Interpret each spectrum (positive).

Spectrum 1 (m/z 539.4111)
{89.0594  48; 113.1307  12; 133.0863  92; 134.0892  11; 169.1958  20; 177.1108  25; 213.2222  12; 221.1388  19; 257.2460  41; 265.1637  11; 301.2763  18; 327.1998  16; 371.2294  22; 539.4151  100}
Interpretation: Fragments: 133.0863 C6H13O3+, 89.0594 C4H9O2+. C28H59O9+; most likely C28H58O9 as [M+H]+. No structure assigned. Class: Organooxygen compounds. Estimated probability 0.94. tR 6.6 min.
Chance of each structure for C28H58O9 [M+H]+: 50% Octaethylene glycol monododecyl ether, CCCCCCCCCCCCOCCOCCOCCOCCOCCOCCOCCOCCO; 50% something else

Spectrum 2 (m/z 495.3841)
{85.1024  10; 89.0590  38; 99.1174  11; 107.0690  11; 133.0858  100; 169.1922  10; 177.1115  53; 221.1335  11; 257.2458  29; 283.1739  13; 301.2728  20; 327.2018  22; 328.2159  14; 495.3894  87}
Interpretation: Fragment formulas: 177.1115 C8H17O4+, 133.0858 C6H13O3+. C26H55O8+; most likely C26H54O8 as [M+H]+. No structure assigned. Class: Organooxygen compounds. Estimated probability 0.95. tR 6.6 min.
Chance of each structure for C26H54O8 [M+H]+: 48% Dodecylheptaglycol, CCCCCCCCCCCCOCCOCCOCCOCCOCCOCCOCCO; 52% something else

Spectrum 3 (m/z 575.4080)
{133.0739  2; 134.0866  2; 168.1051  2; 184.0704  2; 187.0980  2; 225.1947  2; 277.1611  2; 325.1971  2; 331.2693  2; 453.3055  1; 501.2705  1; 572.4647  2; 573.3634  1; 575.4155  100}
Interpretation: Unknown. tR 6.7 min.

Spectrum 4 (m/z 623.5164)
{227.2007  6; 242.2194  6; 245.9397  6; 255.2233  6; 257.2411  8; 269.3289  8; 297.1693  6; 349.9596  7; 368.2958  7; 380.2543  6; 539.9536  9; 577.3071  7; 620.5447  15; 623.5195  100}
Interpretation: No annotation. tR 9.7 min.

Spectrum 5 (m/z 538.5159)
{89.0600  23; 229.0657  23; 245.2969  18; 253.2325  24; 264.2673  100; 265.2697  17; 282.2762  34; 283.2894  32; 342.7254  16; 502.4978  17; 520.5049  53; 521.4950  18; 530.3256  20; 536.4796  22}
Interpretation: Assigned ions: 521.4950 C34H65O3+, 520.5049 C34H66NO2+, 502.4978 C34H64NO+, 282.2762 C18H36NO+, 264.2673 C18H34N+. ceramide; Cer 18:1;O2/16:0; C34H67NO3; [M+H]+. tR 9.9 min.

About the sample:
Organism or sample type: Homo sapiens
MS platform: maXis
Method: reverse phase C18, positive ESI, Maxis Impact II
Clinical group: healthy
Time: Week 3
Material: skin swab, armpit
Project: Lululemon clothes study
